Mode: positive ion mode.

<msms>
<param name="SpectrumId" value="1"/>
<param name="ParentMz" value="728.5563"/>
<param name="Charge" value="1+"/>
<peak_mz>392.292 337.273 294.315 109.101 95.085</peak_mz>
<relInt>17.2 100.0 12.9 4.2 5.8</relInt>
<ion>"C20H43NO4P+" "C21H37O3+" "C20H40N+" "C8H13+" "C7H11+"</ion>
</msms>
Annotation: Ion formula C41H79NO7P+; adduct and structure open. Likely class: Glycerophospholipids. Estimated probability 1.00. tR 22.1 min.

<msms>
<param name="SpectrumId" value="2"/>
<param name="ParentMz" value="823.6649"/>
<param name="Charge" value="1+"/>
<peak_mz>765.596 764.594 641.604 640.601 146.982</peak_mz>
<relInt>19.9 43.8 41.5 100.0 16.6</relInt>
<ion>"" "C43H84NNaO6P+ loss of C3H9N" "" "" "C2H5NaO4P+"</ion>
</msms>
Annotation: C46H93N2NaO6P+; most likely C46H93N2O6P as [M+Na]+. No structure assigned. Estimated probability 0.98. tR 23.8 min.

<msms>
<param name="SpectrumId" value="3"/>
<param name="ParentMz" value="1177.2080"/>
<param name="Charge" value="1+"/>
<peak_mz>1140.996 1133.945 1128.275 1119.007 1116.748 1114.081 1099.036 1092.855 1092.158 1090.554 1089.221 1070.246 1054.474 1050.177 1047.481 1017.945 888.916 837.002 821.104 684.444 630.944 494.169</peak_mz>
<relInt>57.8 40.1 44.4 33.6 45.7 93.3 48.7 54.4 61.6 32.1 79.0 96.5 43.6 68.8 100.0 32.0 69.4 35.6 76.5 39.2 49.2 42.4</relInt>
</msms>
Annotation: No annotation. tR 23.1 min.

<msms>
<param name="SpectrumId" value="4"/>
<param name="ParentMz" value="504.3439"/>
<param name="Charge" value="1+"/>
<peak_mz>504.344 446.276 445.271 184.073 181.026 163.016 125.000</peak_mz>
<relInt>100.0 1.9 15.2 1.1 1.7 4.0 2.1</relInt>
<ion>"C26H51NO6P+ (precursor)" "" "C23H42O6P+ loss of C3H9N" "C5H15NO4P+" "C5H10O5P+" "C5H8O4P+" "C2H6O4P+"</ion>
</msms>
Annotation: Ion formula C26H51NO6P+; adduct and structure open. Estimated probability 0.98. tR 7.8 min.

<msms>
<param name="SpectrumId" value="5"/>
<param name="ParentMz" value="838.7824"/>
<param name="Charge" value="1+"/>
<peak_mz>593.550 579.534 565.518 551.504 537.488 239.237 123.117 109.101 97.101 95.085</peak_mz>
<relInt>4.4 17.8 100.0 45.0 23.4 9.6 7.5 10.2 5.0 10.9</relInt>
<ion>"C38H73O4+" "C37H71O4+" "C36H69O4+" "C35H67O4+" "C34H65O4+" "C16H31O+" "C9H15+" "C8H13+" "C7H13+" "C7H11+"</ion>
</msms>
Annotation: [M+NH4]+ of TG 49:0, C52H100O6 (rule-based lipid annotation). Sum composition; the individual chains are not resolved. tR 28.5 min.

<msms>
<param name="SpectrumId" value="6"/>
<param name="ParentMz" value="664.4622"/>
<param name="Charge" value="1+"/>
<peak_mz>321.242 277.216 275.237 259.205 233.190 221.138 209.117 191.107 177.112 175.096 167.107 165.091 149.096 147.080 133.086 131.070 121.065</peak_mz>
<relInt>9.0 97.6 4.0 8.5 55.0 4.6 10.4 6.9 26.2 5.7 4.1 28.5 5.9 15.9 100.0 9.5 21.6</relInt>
<ion>"C20H33O3+" "C18H29O2+" "C19H31O+" "C18H27O+" "C16H25O+" "C10H21O5+" "C12H17O3+" "C12H15O2+" "C8H17O4+" "C8H15O4+" "C10H15O2+" "C10H13O2+" "C10H13O+" "C10H11O+" "C6H13O3+" "C6H11O3+" "C8H9O+"</ion>
</msms>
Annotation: C34H66NO11+; most likely C34H62O11 as [M+NH4]+. No structure assigned. Estimated probability 0.97. tR 5.7 min.
Structure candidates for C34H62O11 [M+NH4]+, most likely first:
  Oxtoxynol-10, CC(C)(C)CC(C)(C)c1ccc(OCCOCCOCCOCCOCCOCCOCCOCCOCCOCCO)cc1: 0.47
  CCCCCCCCc1ccc(OCCOCCOCCOCCOCCOCCOCCOCCOCCOCCO)cc1: 0.09
  CCCCCC(C)(C)c1ccc(OCCOCCOCCOCCOCCOCCOCCOCCOCCOCCO)cc1: 0.03
  not listed: 0.41

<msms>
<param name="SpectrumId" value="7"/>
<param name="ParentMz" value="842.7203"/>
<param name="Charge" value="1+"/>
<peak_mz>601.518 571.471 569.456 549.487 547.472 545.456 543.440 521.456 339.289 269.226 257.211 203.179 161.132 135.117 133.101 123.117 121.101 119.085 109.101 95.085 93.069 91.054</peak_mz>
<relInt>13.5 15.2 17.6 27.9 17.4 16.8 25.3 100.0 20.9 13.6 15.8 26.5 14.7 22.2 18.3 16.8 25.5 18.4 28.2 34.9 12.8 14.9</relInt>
<ion>"C39H69O4+" "C37H63O4+" "C37H61O4+" "C35H65O4+" "C35H63O4+" "C35H61O4+" "C35H59O4+" "C33H61O4+" "C21H39O3+" "C20H29+" "C15H29O3+" "C15H23+" "C12H17+" "C10H15+" "C10H13+" "C9H15+" "C9H13+" "C9H11+" "C8H13+" "C7H11+" "C7H9+" "C7H7+"</ion>
</msms>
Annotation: C53H96NO6+; most likely C53H92O6 as [M+NH4]+. No structure assigned. Likely class: Glycerolipids. Estimated probability 0.99. tR 26.6 min.

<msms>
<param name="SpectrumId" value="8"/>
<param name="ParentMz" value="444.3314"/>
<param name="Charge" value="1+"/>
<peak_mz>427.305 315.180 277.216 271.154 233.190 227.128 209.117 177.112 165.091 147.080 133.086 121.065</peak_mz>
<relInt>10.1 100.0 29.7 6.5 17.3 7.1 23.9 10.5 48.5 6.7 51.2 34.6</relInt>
<ion>"C24H43O6+ loss of NH3" "C16H27O6+" "" "C14H23O5+" "C16H25O+" "C12H19O4+" "C12H17O3+" "" "C10H13O2+" "C10H11O+" "" "C8H9O+"</ion>
</msms>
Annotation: Ion formula C24H46NO6+; adduct and structure open. Likely class: Benzene and substituted derivatives. Estimated probability 1.00. tR 6.2 min.

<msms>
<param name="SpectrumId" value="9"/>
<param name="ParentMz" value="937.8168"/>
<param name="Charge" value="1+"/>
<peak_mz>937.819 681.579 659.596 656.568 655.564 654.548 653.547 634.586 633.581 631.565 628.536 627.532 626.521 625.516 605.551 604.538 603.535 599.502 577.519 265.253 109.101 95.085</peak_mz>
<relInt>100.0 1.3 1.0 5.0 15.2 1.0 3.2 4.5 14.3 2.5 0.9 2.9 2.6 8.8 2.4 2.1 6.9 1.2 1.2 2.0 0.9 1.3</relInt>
<ion>"C59H110NaO6+ (precursor)" "C43H78NaO4+" "" "" "" "" "C41H74NaO4+" "" "C41H77O4+" "C41H75O4+" "" "" "" "C39H70NaO4+" "C39H73O4+" "" "C39H71O4+" "" "C37H69O4+" "C18H33O+" "C8H13+" "C7H11+"</ion>
</msms>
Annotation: C59H110NaO6+; most likely C59H110O6 as [M+Na]+. No structure assigned. Likely class: Glycerolipids. Estimated probability 0.93. tR 29.6 min.

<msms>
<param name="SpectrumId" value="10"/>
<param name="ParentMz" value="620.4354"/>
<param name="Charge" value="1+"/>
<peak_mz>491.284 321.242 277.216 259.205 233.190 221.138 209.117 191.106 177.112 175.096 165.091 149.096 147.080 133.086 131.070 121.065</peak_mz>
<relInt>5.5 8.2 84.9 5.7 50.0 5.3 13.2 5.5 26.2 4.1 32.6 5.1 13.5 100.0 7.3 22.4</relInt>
<ion>"C24H43O10+" "C20H33O3+" "C18H29O2+" "C18H27O+" "C16H25O+" "C10H21O5+" "C12H17O3+" "C12H15O2+" "C8H17O4+" "C8H15O4+" "C10H13O2+" "C10H13O+" "C10H11O+" "C6H13O3+" "C6H11O3+" "C8H9O+"</ion>
</msms>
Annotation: C32H62NO10+; most likely C32H58O10 as [M+NH4]+. No structure assigned. Estimated probability 1.00. tR 6.0 min.
Structure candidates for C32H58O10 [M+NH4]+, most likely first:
  Igepal CA, CC(C)(C)CC(C)(C)c1ccc(OCCOCCOCCOCCOCCOCCOCCOCCOCCO)cc1: 0.44
  CCCCCCCCc1ccc(OCCOCCOCCOCCOCCOCCOCCOCCOCCO)cc1: 0.14
  not listed: 0.42

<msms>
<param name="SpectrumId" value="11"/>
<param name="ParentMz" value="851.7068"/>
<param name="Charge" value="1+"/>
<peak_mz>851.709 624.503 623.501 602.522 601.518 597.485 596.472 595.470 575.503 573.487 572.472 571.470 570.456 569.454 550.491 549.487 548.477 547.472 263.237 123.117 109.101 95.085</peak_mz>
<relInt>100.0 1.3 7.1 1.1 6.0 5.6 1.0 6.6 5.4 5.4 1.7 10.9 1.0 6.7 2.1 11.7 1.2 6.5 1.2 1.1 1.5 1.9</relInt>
<ion>"C53H96NaO6+ (precursor)" "" "C39H68NaO4+" "" "C39H69O4+" "" "" "C37H64NaO4+" "C37H67O4+" "C37H65O4+" "" "" "" "" "" "C35H65O4+" "" "C35H63O4+" "C18H31O+" "C9H15+" "C8H13+" "C7H11+"</ion>
</msms>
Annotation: C53H96NaO6+; most likely C53H96O6 as [M+Na]+. No structure assigned. Estimated probability 0.97. tR 27.3 min.

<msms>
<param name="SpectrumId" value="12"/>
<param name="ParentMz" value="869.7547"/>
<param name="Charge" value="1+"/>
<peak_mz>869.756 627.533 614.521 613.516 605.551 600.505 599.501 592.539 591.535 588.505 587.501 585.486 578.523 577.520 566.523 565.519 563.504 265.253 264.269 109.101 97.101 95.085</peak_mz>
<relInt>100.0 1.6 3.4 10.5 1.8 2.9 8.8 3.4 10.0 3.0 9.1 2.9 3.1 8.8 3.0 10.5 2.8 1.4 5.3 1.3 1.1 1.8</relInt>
<ion>"C54H102NaO6+ (precursor)" "C39H72NaO4+" "" "C38H70NaO4+" "C39H73O4+" "" "C37H68NaO4+" "" "C38H71O4+" "" "" "C36H66NaO4+" "" "C37H69O4+" "" "C36H69O4+" "C36H67O4+" "C18H33O+" "" "C8H13+" "C7H13+" "C7H11+"</ion>
</msms>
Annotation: C54H102NaO6+; most likely C54H102O6 as [M+Na]+. No structure assigned. Likely class: Glycerolipids. Estimated probability 0.94. tR 28.6 min.

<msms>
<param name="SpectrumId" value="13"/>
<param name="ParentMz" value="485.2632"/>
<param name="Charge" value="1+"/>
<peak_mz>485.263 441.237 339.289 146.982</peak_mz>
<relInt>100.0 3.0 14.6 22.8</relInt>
<ion>"C23H43NaO7P+ (precursor)" "C21H39NaO6P+ loss of C2H4O" "C21H39O3+" "C2H5NaO4P+"</ion>
</msms>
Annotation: C23H43NaO7P+; most likely C23H43O7P as [M+Na]+. No structure assigned. Estimated probability 0.95. tR 7.9 min.
Structure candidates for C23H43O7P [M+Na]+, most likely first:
  CCCCCCCCC=CCCCCCCCC(=O)OCC(O)COP1(=O)OCCO1 (in silico): 0.17
  C=COP(=O)(O)OCC(O)COC(=O)CCCCCCCC=CCCCCCCCC (in silico): 0.03
  not listed: 0.80

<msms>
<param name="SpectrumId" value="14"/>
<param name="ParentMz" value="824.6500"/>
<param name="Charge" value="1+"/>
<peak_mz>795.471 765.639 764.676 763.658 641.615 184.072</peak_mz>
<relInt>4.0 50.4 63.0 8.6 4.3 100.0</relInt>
<ion>"" "C46H88NO5P+•" "" "" "" "C9H12O4+•"</ion>
</msms>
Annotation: ether phosphatidylcholine; PC O-40:4; C48H90NO7P; [M+H]+. Sum composition; the individual chains are not resolved. tR 22.7 min.

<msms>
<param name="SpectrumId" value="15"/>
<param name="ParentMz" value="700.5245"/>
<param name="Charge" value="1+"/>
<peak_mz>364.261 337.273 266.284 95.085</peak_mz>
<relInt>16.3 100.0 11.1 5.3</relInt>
<ion>"C18H39NO4P+" "C21H37O3+" "C18H36N+" "C7H11+"</ion>
</msms>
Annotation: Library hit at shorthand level: PE O-34:3 | C39H74NO7P | [M+H]+. Sum composition; the individual chains are not resolved. tR 20.6 min.

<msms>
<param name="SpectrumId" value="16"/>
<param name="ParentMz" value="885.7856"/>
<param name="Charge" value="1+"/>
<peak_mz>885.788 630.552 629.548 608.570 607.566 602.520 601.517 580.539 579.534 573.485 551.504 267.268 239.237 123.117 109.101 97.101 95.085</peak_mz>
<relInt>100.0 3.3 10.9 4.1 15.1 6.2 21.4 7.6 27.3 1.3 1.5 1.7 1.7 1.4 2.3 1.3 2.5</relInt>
<ion>"C55H106NaO6+ (precursor)" "" "C39H74NaO4+" "" "C39H75O4+" "" "C37H70NaO4+" "" "C37H71O4+" "C35H66NaO4+" "C35H67O4+" "C18H35O+" "C16H31O+" "C9H15+" "C8H13+" "C7H13+" "C7H11+"</ion>
</msms>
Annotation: C55H106NaO6+; most likely C55H106O6 as [M+Na]+. No structure assigned. Estimated probability 0.99. tR 29.7 min.

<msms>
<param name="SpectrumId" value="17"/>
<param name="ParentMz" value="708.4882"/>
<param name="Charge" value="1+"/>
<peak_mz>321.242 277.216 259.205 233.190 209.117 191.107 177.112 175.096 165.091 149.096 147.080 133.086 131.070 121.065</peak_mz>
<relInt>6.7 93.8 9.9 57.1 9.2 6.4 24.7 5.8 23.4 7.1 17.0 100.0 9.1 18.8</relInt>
<ion>"C20H33O3+" "C18H29O2+" "C18H27O+" "C16H25O+" "C12H17O3+" "C12H15O2+" "C8H17O4+" "C8H15O4+" "C10H13O2+" "C10H13O+" "C10H11O+" "C6H13O3+" "C6H11O3+" "C8H9O+"</ion>
</msms>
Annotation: C36H70NO12+; most likely C36H66O12 as [M+NH4]+. No structure assigned. Estimated probability 0.90. tR 5.6 min.
Structure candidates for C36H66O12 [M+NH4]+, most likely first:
  Octoxynol-11, CC(C)(C)CC(C)(C)c1ccc(OCCOCCOCCOCCOCCOCCOCCOCCOCCOCCOCCO)cc1: 0.44
  CCCCCCCCc1ccc(OCCOCCOCCOCCOCCOCCOCCOCCOCCOCCOCCO)cc1: 0.20
  not listed: 0.36

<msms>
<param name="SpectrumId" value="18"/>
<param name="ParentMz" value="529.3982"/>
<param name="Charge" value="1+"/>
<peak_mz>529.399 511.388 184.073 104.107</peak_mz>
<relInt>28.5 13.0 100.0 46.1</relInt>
<ion>"C32H53N2O4+ (precursor)" "C32H51N2O3+ loss of H2O" "C9H12O4+•" "C5H14NO+"</ion>
</msms>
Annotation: The ion is best explained as C32H53N2O4+. tR 7.7 min.

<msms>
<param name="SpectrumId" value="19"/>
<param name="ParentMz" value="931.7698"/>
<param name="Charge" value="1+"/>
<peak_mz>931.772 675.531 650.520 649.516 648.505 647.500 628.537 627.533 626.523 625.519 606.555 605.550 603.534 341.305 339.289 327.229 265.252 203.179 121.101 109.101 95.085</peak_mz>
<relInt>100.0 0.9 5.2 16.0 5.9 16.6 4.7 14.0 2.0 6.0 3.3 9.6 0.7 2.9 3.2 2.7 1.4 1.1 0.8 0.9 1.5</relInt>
<ion>"C59H104NaO6+ (precursor)" "C43H72NaO4+" "" "" "" "C41H68NaO4+" "" "" "" "C41H69O4+" "" "C39H73O4+" "C39H71O4+" "C21H41O3+" "C21H39O3+" "C20H32NaO2+" "C18H33O+" "C15H23+" "C9H13+" "C8H13+" "C7H11+"</ion>
</msms>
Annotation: C59H104NaO6+; most likely C59H104O6 as [M+Na]+. No structure assigned. Estimated probability 0.97. tR 28.2 min.

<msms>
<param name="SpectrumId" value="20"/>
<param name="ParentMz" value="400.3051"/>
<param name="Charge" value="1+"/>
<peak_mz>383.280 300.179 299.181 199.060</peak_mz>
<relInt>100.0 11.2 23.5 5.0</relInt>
<ion>"C22H39O5+ loss of NH3" "C15H26NO5+" "" "C9H11O5+"</ion>
</msms>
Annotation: Best ion formula, uncertain: C22H42NO5+. Estimated probability 0.84. tR 6.3 min.

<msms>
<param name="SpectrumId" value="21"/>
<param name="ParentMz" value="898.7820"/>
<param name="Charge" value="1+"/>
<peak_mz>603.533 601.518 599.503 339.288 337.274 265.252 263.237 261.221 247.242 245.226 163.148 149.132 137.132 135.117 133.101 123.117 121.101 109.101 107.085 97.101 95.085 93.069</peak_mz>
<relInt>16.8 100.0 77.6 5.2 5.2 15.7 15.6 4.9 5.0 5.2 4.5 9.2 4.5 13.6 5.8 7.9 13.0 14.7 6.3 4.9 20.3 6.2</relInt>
<ion>"C39H71O4+" "C39H69O4+" "C39H67O4+" "C21H39O3+" "C21H37O3+" "C18H33O+" "C18H31O+" "C18H29O+" "C18H31+" "C18H29+" "C12H19+" "C11H17+" "C10H17+" "C10H15+" "C10H13+" "C9H15+" "C9H13+" "C8H13+" "C8H11+" "C7H13+" "C7H11+" "C7H9+"</ion>
</msms>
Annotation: Level 3: TG 54:5 | C57H100O6 | [M+NH4]+. Sum composition; the individual chains are not resolved. tR 27.4 min.

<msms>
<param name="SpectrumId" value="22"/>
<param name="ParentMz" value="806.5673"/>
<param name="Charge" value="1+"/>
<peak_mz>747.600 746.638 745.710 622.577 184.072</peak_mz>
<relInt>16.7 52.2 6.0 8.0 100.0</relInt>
<ion>"" "" "" "C39H76NO4+" ""</ion>
</msms>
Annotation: PC 38:6, C46H80NO8P, [M+H]+; phosphatidylcholine by its class-specific fragments. Only the total of carbons and double bonds is known. tR 18.0 min.

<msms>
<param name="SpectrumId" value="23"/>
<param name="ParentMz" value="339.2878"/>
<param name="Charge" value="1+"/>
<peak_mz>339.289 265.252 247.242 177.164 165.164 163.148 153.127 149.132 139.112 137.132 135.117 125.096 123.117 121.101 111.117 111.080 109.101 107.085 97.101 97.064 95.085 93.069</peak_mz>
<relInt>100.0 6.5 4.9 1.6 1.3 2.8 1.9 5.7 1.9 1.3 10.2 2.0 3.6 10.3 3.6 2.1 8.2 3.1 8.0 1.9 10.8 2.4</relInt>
<ion>"C21H39O3+ (precursor)" "C18H33O+ loss of C3H6O2" "C18H31+ loss of C3H8O3" "C13H21+" "C12H21+" "C12H19+" "C10H17O+" "C11H17+" "C9H15O+" "C10H17+" "C10H15+" "C8H13O+" "C9H15+" "C9H13+" "C8H15+" "C7H11O+" "C8H13+" "C8H11+" "C7H13+" "C6H9O+" "C7H11+" "C7H9+"</ion>
</msms>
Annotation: Ion formula C21H39O3+; adduct and structure open. Estimated probability 1.00. tR 23.4 min.

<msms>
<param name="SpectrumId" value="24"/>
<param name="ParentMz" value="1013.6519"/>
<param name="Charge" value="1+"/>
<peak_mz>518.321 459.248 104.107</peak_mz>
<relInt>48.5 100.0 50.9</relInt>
<ion>"" "" "C5H14NO+"</ion>
</msms>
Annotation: Ion formula C48H100N2NaO14P2+; adduct and structure open. Estimated probability 0.99. tR 7.6 min.

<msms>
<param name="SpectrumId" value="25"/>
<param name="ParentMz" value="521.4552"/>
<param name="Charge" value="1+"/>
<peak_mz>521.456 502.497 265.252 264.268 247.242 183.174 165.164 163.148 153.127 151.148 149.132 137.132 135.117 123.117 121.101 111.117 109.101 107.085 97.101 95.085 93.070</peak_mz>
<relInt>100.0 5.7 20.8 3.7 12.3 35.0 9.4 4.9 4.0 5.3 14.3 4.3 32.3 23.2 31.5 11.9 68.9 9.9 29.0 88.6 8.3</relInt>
<ion>"C33H61O4+ (precursor)" "" "C18H33O+" "" "C18H31+" "C12H23O+" "C12H21+" "C12H19+" "C10H17O+" "C11H19+" "C11H17+" "C10H17+" "C10H15+" "C9H15+" "C9H13+" "C8H15+" "C8H13+" "C8H11+" "C7H13+" "C7H11+" "C7H9+"</ion>
</msms>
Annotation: Ion formula C33H61O4+; adduct and structure open. Estimated probability 1.00. tR 26.0 min.

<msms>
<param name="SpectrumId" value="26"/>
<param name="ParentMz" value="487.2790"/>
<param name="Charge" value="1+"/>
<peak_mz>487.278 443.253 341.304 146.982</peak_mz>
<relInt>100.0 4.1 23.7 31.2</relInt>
<ion>"C23H45NaO7P+ (precursor)" "C21H41NaO6P+ loss of C2H4O" "C21H41O3+" "C2H5NaO4P+"</ion>
</msms>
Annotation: C23H45NaO7P+; most likely C23H45O7P as [M+Na]+. No structure assigned. Estimated probability 0.90. tR 9.2 min.
Structure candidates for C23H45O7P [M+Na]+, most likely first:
  CCCCCCCCCCCCCCCCCC(=O)OCC(O)COP1(=O)OCCO1 (in silico): 0.19
  not listed: 0.81

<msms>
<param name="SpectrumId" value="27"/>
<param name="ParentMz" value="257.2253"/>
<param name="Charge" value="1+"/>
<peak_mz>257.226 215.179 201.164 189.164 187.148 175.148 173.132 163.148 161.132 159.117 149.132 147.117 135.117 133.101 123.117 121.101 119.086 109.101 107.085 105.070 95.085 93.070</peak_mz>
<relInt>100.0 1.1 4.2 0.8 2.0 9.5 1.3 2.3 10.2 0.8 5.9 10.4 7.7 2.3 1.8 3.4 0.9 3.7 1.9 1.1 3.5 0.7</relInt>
<ion>"C19H29+ (precursor)" "C16H23+ loss of C3H6" "C15H21+ loss of C4H8" "C14H21+ loss of C5H8" "C14H19+ loss of C5H10" "C13H19+ loss of C6H10" "C13H17+ loss of C6H12" "C12H19+ loss of C7H10" "C12H17+ loss of C7H12" "C12H15+ loss of C7H14" "C11H17+" "C11H15+" "C10H15+" "C10H13+" "C9H15+" "C9H13+" "C9H11+" "C8H13+" "C8H11+" "C8H9+" "C7H11+" "C7H9+"</ion>
</msms>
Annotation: Ion formula C19H29+; adduct and structure open. Likely class: Steroids and steroid derivatives. Estimated probability 1.00. tR 28.7 min.

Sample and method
MS platform: LTQ Velos ETD
Run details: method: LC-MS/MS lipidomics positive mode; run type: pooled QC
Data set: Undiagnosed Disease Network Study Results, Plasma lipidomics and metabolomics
